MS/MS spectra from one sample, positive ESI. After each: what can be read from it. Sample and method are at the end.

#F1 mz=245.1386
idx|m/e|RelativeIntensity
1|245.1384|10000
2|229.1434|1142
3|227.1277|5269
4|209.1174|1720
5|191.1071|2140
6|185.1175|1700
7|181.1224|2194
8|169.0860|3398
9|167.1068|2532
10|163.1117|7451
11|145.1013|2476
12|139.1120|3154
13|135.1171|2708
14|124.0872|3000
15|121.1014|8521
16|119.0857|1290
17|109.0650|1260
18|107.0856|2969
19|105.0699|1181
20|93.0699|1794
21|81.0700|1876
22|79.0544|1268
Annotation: Ion formula C12H21O5+; adduct and structure open. Confidence 1.00. tR 3.1 min.
Peaks:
- 245.1384 = precursor
- 227.1277 = C12H19O4+
- 209.1174 = C12H17O3+
- 191.1071 = C12H15O2+
- 185.1175 = C10H17O3+
- 181.1224 = C11H17O2+
- 169.0860 = C9H13O3+
- 167.1068 = C10H15O2+
- 163.1117 = C11H15O+
- 145.1013 = C11H13+
- 139.1120 = C9H15O+
- 135.1171 = C10H15+
- 121.1014 = C9H13+
- 119.0857 = C9H11+
- 109.0650 = C7H9O+
- 107.0856 = C8H11+
- 105.0699 = C8H9+
- 93.0699 = C7H9+
- 81.0700 = C6H9+
- 79.0544 = C6H7+

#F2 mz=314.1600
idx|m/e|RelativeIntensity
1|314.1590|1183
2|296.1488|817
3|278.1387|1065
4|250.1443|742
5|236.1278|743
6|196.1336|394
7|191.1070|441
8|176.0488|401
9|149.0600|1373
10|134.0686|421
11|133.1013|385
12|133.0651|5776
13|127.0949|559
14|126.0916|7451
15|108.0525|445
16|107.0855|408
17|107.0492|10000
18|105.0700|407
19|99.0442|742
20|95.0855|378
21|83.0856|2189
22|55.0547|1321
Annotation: Ion formula C15H24NO6+; adduct and structure open. Confidence 0.98. tR 3.1 min.
Peaks:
- 314.1590 = precursor
- 296.1488 = C15H22NO5+
- 278.1387 = C15H20NO4+
- 250.1443 = C14H20NO3+
- 236.1278 = C13H18NO3+
- 191.1070 = C12H15O2+
- 149.0600 = C9H9O2+
- 133.0651 = C9H9O+
- 126.0916 = C7H12NO+
- 107.0855 = C8H11+
- 107.0492 = C7H7O+
- 105.0700 = C8H9+
- 99.0442 = C5H7O2+
- 83.0856 = C6H11+
- 55.0547 = C4H7+

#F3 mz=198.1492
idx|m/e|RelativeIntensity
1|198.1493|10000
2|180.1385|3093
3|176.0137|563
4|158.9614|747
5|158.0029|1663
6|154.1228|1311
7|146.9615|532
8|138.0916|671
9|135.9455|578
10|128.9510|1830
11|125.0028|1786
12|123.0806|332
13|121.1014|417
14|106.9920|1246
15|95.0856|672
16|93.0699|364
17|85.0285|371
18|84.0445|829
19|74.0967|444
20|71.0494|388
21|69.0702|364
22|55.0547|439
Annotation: Ion formula C11H20NO2+; adduct and structure open. Another ion of the same compound would help confirm this. Confidence 0.94. tR 3.1 min.
Peaks:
- 198.1493 = precursor
- 180.1385 = C11H18NO+
- 154.1228 = C9H16NO+
- 138.0916 = C8H12NO+
- 123.0806 = C8H11O+
- 121.1014 = C9H13+
- 95.0856 = C7H11+
- 93.0699 = C7H9+
- 85.0285 = C4H5O2+
- 84.0445 = C4H6NO+
- 74.0967 = C4H12N+
- 71.0494 = C4H7O+
- 69.0702 = C5H9+
- 55.0547 = C4H7+

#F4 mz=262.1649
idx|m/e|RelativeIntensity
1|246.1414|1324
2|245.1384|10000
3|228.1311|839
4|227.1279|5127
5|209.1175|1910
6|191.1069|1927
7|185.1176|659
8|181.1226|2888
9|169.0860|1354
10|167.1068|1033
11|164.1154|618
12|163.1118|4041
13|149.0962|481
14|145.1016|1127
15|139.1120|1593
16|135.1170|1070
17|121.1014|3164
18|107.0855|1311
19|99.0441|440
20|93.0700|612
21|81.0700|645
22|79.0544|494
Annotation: C12H24NO5+; most likely C12H20O5 as [M+NH4]+. No structure assigned. Confidence 0.97. tR 3.1 min.
Peaks:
- 245.1384 = C12H21O5+
- 227.1279 = C12H19O4+
- 209.1175 = C12H17O3+
- 191.1069 = C12H15O2+
- 185.1176 = C10H17O3+
- 181.1226 = C11H17O2+
- 169.0860 = C9H13O3+
- 167.1068 = C10H15O2+
- 163.1118 = C11H15O+
- 149.0962 = C10H13O+
- 145.1016 = C11H13+
- 139.1120 = C9H15O+
- 135.1170 = C10H15+
- 121.1014 = C9H13+
- 107.0855 = C8H11+
- 99.0441 = C5H7O2+
- 93.0700 = C7H9+
- 81.0700 = C6H9+
- 79.0544 = C6H7+

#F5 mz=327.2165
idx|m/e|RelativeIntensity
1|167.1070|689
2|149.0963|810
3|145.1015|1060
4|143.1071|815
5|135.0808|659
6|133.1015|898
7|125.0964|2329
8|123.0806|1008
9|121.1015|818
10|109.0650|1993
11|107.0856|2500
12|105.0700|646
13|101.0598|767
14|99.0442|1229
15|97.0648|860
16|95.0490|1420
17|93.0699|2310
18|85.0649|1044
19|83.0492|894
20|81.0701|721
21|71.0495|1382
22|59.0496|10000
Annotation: Ion formula C18H31O5+; adduct and structure open. Confidence 0.96. tR 3.2 min.
Peaks:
- 167.1070 = C10H15O2+
- 149.0963 = C10H13O+
- 145.1015 = C11H13+
- 143.1071 = C8H15O2+
- 135.0808 = C9H11O+
- 133.1015 = C10H13+
- 125.0964 = C8H13O+
- 123.0806 = C8H11O+
- 121.1015 = C9H13+
- 109.0650 = C7H9O+
- 107.0856 = C8H11+
- 105.0700 = C8H9+
- 101.0598 = C5H9O2+
- 99.0442 = C5H7O2+
- 97.0648 = C6H9O+
- 95.0490 = C6H7O+
- 93.0699 = C7H9+
- 85.0649 = C5H9O+
- 83.0492 = C5H7O+
- 81.0701 = C6H9+
- 71.0495 = C4H7O+
- 59.0496 = C3H7O+

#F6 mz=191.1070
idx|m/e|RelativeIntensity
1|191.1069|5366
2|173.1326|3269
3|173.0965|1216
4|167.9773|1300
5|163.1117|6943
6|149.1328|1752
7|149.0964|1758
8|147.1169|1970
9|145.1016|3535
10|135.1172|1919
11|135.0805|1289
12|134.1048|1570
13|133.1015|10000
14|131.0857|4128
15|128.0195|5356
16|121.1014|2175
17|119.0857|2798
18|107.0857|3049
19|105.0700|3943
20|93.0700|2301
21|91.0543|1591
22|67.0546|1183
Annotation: Ion formula C12H15O2+; adduct and structure open. Confidence 1.00. tR 3.2 min.
Peaks:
- 191.1069 = precursor
- 173.0965 = C12H13O+
- 163.1117 = C11H15O+
- 149.0964 = C10H13O+
- 147.1169 = C11H15+
- 145.1016 = C11H13+
- 135.1172 = C10H15+
- 135.0805 = C9H11O+
- 133.1015 = C10H13+
- 131.0857 = C10H11+
- 121.1014 = C9H13+
- 119.0857 = C9H11+
- 107.0857 = C8H11+
- 105.0700 = C8H9+
- 93.0700 = C7H9+
- 91.0543 = C7H7+
- 67.0546 = C5H7+

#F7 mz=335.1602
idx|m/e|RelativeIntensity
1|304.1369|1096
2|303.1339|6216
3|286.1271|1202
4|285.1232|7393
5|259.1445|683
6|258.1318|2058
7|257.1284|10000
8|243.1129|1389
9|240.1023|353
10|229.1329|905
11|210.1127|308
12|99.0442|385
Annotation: C17H23N2O5+; most likely C17H22N2O5 as [M+H]+. No structure assigned. Confidence 0.97. tR 3.3 min.
Peaks:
- 303.1339 = C16H19N2O4+
- 285.1232 = C16H17N2O3+
- 259.1445 = C15H19N2O2+
- 257.1284 = C15H17N2O2+
- 243.1129 = C14H15N2O2+
- 229.1329 = C14H17N2O+

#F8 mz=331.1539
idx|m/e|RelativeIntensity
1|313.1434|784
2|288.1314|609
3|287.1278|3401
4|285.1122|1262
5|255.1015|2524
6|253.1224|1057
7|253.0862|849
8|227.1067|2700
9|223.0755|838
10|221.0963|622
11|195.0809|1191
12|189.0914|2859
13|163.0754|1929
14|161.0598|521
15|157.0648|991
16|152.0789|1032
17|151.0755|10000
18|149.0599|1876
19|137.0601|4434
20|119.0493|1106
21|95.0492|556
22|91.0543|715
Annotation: Ion formula C19H23O5+; adduct and structure open. Confidence 1.00. tR 3.3 min.
Peaks:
- 313.1434 = C19H21O4+
- 287.1278 = C17H19O4+
- 285.1122 = C17H17O4+
- 255.1015 = C16H15O3+
- 253.1224 = C17H17O2+
- 253.0862 = C16H13O3+
- 227.1067 = C15H15O2+
- 221.0963 = C16H13O+
- 195.0809 = C14H11O+
- 189.0914 = C12H13O2+
- 163.0754 = C10H11O2+
- 161.0598 = C10H9O2+
- 157.0648 = C11H9O+
- 151.0755 = C9H11O2+
- 149.0599 = C9H9O2+
- 137.0601 = C8H9O2+
- 119.0493 = C8H7O+
- 95.0492 = C6H7O+
- 91.0543 = C7H7+

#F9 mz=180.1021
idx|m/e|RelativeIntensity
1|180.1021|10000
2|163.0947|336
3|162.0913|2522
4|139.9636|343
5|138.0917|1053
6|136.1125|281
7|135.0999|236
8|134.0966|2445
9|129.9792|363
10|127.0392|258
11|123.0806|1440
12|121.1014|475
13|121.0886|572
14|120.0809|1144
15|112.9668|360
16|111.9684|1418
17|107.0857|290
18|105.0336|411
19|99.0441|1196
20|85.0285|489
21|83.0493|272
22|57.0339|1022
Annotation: Ion formula C10H14NO2+; adduct and structure open. Confidence 1.00. tR 3.3 min.
Peaks:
- 180.1021 = precursor
- 162.0913 = C10H12NO+
- 138.0917 = C8H12NO+
- 136.1125 = C9H14N+
- 134.0966 = C9H12N+
- 123.0806 = C8H11O+
- 121.1014 = C9H13+
- 121.0886 = C8H11N+•
- 120.0809 = C8H10N+
- 107.0857 = C8H11+
- 105.0336 = C7H5O+
- 99.0441 = C5H7O2+
- 85.0285 = C4H5O2+
- 83.0493 = C5H7O+
- 57.0339 = C3H5O+

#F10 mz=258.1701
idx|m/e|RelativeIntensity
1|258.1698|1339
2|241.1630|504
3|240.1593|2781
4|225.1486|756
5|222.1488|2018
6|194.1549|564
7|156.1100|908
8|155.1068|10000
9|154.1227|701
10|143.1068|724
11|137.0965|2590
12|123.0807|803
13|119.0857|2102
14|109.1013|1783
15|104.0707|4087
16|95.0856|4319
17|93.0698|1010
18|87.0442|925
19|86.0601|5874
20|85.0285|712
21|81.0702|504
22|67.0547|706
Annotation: C13H24NO4+; most likely C13H23NO4 as [M+H]+. No structure assigned. Confidence 0.88. tR 3.3 min.
Peaks:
- 258.1698 = precursor
- 240.1593 = C13H22NO3+
- 222.1488 = C13H20NO2+
- 194.1549 = C12H20NO+
- 155.1068 = C9H15O2+
- 154.1227 = C9H16NO+
- 143.1068 = C8H15O2+
- 137.0965 = C9H13O+
- 123.0807 = C8H11O+
- 119.0857 = C9H11+
- 109.1013 = C8H13+
- 104.0707 = C4H10NO2+
- 95.0856 = C7H11+
- 93.0698 = C7H9+
- 87.0442 = C4H7O2+
- 86.0601 = C4H8NO+
- 85.0285 = C4H5O2+
- 81.0702 = C6H9+
- 67.0547 = C5H7+

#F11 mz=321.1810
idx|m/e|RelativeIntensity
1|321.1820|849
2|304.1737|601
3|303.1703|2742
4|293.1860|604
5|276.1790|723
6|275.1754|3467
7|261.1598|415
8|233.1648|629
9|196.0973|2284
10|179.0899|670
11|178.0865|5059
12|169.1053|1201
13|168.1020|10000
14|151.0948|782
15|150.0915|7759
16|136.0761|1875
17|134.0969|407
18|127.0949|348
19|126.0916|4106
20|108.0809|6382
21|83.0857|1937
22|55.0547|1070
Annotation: Ion formula C17H25N2O4+; adduct and structure open. Confidence 1.00. tR 3.3 min.
Peaks:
- 321.1820 = precursor
- 303.1703 = C17H23N2O3+
- 293.1860 = C16H25N2O3+
- 275.1754 = C16H23N2O2+
- 261.1598 = C15H21N2O2+
- 233.1648 = C14H21N2O+
- 196.0973 = C10H14NO3+
- 178.0865 = C10H12NO2+
- 168.1020 = C9H14NO2+
- 150.0915 = C9H12NO+
- 136.0761 = C8H10NO+
- 134.0969 = C9H12N+
- 126.0916 = C7H12NO+
- 108.0809 = C7H10N+
- 83.0857 = C6H11+
- 55.0547 = C4H7+

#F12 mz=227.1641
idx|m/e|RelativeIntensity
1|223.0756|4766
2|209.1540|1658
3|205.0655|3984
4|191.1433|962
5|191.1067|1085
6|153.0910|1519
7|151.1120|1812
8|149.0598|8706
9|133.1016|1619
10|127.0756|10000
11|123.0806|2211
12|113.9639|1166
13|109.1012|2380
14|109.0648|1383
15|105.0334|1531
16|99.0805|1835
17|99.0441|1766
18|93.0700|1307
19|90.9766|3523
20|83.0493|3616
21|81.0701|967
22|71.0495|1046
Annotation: C13H23O3+; most likely C13H22O3 as [M+H]+. No structure assigned. Confidence 0.95. tR 3.4 min.
Peaks:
- 209.1540 = C13H21O2+
- 191.1433 = C13H19O+
- 153.0910 = C9H13O2+
- 151.1120 = C10H15O+
- 133.1016 = C10H13+
- 127.0756 = C7H11O2+
- 123.0806 = C8H11O+
- 109.1012 = C8H13+
- 109.0648 = C7H9O+
- 105.0334 = C7H5O+
- 99.0805 = C6H11O+
- 99.0441 = C5H7O2+
- 93.0700 = C7H9+
- 83.0493 = C5H7O+
- 81.0701 = C6H9+
- 71.0495 = C4H7O+

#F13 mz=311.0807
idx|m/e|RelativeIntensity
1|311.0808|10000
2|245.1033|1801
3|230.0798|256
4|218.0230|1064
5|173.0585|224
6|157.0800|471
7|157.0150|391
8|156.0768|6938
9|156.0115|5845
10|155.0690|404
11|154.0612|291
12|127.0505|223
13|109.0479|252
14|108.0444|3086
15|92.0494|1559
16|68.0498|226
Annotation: C12H14N4O4S, seen as [M+H]+. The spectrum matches Sulfadimethoxine, COc1cc(NS(=O)(=O)c2ccc(N)cc2)nc(OC)n1 (MSI level 2). Alternative with the same formula: Sulfadoxine (COc1ncnc(NS(=O)(=O)c2ccc(N)cc2)c1OC). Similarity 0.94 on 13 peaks. tR 3.4 min.
Peaks:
- 311.0808 = precursor
- 245.1033 = C12H13N4O2+
- 218.0230 = C6H8N3O4S+
- 156.0768 = C6H10N3O2+
- 156.0115 = C6H6NO2S+
- 154.0612 = C6H8N3O2+
- 127.0505 = C5H7N2O2+
- 108.0444 = C6H6NO+
- 92.0494 = C6H6N+

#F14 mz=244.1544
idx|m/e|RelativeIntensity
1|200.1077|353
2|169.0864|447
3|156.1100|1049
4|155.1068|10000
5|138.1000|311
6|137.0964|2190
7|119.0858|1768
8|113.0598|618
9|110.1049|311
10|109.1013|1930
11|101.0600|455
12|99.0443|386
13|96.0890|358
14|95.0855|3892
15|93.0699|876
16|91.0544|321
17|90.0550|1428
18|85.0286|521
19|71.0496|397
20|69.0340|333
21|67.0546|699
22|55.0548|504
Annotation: Ion formula C12H22NO4+; adduct and structure open. Confidence 1.00. tR 3.4 min.
Peaks:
- 169.0864 = C9H13O3+
- 155.1068 = C9H15O2+
- 137.0964 = C9H13O+
- 119.0858 = C9H11+
- 113.0598 = C6H9O2+
- 109.1013 = C8H13+
- 101.0600 = C5H9O2+
- 95.0855 = C7H11+
- 93.0699 = C7H9+
- 90.0550 = C3H8NO2+
- 85.0286 = C4H5O2+
- 67.0546 = C5H7+
- 55.0548 = C4H7+

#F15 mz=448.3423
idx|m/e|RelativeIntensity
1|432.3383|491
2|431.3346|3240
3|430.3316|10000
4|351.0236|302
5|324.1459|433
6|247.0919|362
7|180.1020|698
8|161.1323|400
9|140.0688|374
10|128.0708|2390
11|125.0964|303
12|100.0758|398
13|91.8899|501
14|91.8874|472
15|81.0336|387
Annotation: Ion formula C27H46NO4+; adduct and structure open. Likely class: Steroids and steroid derivatives. Confidence 1.00. tR 3.4 min.
Peaks:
- 430.3316 = C27H44NO3+
- 180.1020 = C10H14NO2+
- 161.1323 = C12H17+
- 128.0708 = C6H10NO2+

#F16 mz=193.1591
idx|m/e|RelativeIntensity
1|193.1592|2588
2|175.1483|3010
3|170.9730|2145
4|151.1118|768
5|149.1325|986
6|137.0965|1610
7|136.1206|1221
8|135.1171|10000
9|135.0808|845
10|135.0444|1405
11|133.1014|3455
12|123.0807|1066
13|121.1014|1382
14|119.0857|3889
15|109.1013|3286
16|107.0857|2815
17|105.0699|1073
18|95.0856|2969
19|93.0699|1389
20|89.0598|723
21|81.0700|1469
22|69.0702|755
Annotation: Ion formula C13H21O+; adduct and structure open. Confidence 1.00. tR 3.4 min.
Peaks:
- 193.1592 = precursor
- 175.1483 = C13H19+
- 151.1118 = C10H15O+
- 149.1325 = C11H17+
- 137.0965 = C9H13O+
- 135.1171 = C10H15+
- 135.0808 = C9H11O+
- 133.1014 = C10H13+
- 123.0807 = C8H11O+
- 121.1014 = C9H13+
- 119.0857 = C9H11+
- 109.1013 = C8H13+
- 107.0857 = C8H11+
- 105.0699 = C8H9+
- 95.0856 = C7H11+
- 93.0699 = C7H9+
- 81.0700 = C6H9+
- 69.0702 = C5H9+

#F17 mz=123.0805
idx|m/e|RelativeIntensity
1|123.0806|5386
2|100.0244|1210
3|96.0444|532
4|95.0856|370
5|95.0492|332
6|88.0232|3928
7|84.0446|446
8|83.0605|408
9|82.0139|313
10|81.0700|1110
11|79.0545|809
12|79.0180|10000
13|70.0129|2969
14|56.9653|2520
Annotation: C8H11O+; most likely C8H10O as [M+H]+. No structure assigned. Confidence 0.99. tR 3.4 min.
Peaks:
- 123.0806 = precursor
- 81.0700 = C6H9+
- 79.0545 = C6H7+
- 79.0180 = C5H3O+

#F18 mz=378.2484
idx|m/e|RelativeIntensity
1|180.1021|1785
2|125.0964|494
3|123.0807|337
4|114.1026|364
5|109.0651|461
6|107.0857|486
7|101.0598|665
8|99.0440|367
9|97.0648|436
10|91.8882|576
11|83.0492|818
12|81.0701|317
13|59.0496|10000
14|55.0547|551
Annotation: C18H36NO7+; most likely C18H32O7 as [M+NH4]+. No structure assigned. Confidence 0.94. tR 3.4 min.
Peaks:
- 180.1021 = C10H14NO2+
- 125.0964 = C8H13O+
- 109.0651 = C7H9O+
- 107.0857 = C8H11+
- 101.0598 = C5H9O2+
- 97.0648 = C6H9O+
- 83.0492 = C5H7O+
- 59.0496 = C3H7O+
- 55.0547 = C4H7+

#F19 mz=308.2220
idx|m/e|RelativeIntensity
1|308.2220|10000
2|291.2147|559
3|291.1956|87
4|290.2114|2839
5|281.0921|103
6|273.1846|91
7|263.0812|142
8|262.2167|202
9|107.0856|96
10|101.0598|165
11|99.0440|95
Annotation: Ion formula C18H30NO3+; adduct and structure open. Confidence 1.00. tR 3.5 min.
Peaks:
- 308.2220 = precursor
- 290.2114 = C18H28NO2+
- 262.2167 = C17H28NO+
- 101.0598 = C5H9O2+

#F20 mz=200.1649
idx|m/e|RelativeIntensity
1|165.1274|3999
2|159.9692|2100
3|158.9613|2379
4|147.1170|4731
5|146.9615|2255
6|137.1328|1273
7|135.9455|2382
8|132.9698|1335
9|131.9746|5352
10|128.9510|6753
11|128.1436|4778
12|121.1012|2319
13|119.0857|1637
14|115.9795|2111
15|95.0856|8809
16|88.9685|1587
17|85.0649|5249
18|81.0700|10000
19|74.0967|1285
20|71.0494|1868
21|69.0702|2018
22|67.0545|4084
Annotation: Ion formula C11H22NO2+; adduct and structure open. Confidence 0.96. tR 3.5 min.
Peaks:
- 165.1274 = C11H17O+
- 147.1170 = C11H15+
- 137.1328 = C10H17+
- 121.1012 = C9H13+
- 119.0857 = C9H11+
- 95.0856 = C7H11+
- 85.0649 = C5H9O+
- 81.0700 = C6H9+
- 71.0494 = C4H7O+
- 69.0702 = C5H9+
- 67.0545 = C5H7+

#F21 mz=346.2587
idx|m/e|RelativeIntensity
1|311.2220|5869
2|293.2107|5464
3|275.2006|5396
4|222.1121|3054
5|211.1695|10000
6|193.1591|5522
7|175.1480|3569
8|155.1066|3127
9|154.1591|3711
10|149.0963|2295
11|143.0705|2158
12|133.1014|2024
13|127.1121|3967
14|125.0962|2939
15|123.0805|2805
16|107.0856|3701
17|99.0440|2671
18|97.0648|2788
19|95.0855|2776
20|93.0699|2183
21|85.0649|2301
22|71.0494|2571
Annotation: Ion formula C18H36NO5+; adduct and structure open. Confidence 0.96. tR 3.5 min.
Peaks:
- 311.2220 = C18H31O4+
- 293.2107 = C18H29O3+
- 275.2006 = C18H27O2+
- 211.1695 = C13H23O2+
- 175.1480 = C13H19+
- 155.1066 = C9H15O2+
- 154.1591 = C10H20N+
- 149.0963 = C10H13O+
- 143.0705 = C7H11O3+
- 133.1014 = C10H13+
- 127.1121 = C8H15O+
- 125.0962 = C8H13O+
- 123.0805 = C8H11O+
- 107.0856 = C8H11+
- 99.0440 = C5H7O2+
- 97.0648 = C6H9O+
- 95.0855 = C7H11+
- 93.0699 = C7H9+
- 85.0649 = C5H9O+
- 71.0494 = C4H7O+

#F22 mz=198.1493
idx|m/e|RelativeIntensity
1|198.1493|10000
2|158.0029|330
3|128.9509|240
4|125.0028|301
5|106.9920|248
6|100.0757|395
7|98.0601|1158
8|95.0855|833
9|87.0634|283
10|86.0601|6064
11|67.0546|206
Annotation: Ion formula C11H20NO2+; adduct and structure open. Confidence 0.99. tR 3.5 min.
Peaks:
- 198.1493 = precursor
- 100.0757 = C5H10NO+
- 98.0601 = C5H8NO+
- 95.0855 = C7H11+
- 86.0601 = C4H8NO+

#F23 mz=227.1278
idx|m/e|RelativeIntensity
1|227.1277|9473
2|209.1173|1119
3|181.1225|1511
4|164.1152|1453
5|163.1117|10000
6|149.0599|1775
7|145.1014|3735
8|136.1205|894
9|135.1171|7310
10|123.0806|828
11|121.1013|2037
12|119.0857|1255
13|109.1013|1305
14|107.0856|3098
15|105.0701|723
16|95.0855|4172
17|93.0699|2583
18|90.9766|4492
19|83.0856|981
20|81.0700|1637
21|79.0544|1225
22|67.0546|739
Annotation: C12H19O4+; most likely C12H18O4 as [M+H]+. No structure assigned. Confidence 0.91. tR 3.5 min.
Peaks:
- 227.1277 = precursor
- 209.1173 = C12H17O3+
- 181.1225 = C11H17O2+
- 163.1117 = C11H15O+
- 149.0599 = C9H9O2+
- 145.1014 = C11H13+
- 135.1171 = C10H15+
- 123.0806 = C8H11O+
- 121.1013 = C9H13+
- 119.0857 = C9H11+
- 109.1013 = C8H13+
- 107.0856 = C8H11+
- 105.0701 = C8H9+
- 95.0855 = C7H11+
- 93.0699 = C7H9+
- 83.0856 = C6H11+
- 81.0700 = C6H9+
- 79.0544 = C6H7+
- 67.0546 = C5H7+

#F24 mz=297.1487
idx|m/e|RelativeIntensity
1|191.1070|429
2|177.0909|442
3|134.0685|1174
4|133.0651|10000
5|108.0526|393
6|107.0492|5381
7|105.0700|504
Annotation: Ion formula C19H21O3+; adduct and structure open. Confidence 1.00. tR 3.6 min.
Peaks:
- 191.1070 = C12H15O2+
- 177.0909 = C11H13O2+
- 133.0651 = C9H9O+
- 107.0492 = C7H7O+
- 105.0700 = C8H9+

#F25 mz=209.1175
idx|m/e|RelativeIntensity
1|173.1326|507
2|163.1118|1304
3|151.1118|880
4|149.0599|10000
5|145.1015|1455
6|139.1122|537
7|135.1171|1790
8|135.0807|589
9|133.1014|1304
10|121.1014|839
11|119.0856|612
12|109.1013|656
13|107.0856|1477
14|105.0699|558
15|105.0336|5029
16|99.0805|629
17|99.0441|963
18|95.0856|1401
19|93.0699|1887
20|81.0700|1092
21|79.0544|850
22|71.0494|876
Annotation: Ion formula C12H17O3+; adduct and structure open. Confidence 1.00. tR 3.6 min.
Peaks:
- 163.1118 = C11H15O+
- 151.1118 = C10H15O+
- 149.0599 = C9H9O2+
- 145.1015 = C11H13+
- 139.1122 = C9H15O+
- 135.1171 = C10H15+
- 135.0807 = C9H11O+
- 133.1014 = C10H13+
- 121.1014 = C9H13+
- 119.0856 = C9H11+
- 109.1013 = C8H13+
- 107.0856 = C8H11+
- 105.0699 = C8H9+
- 105.0336 = C7H5O+
- 99.0805 = C6H11O+
- 99.0441 = C5H7O2+
- 95.0856 = C7H11+
- 93.0699 = C7H9+
- 81.0700 = C6H9+
- 79.0544 = C6H7+
- 71.0494 = C4H7O+
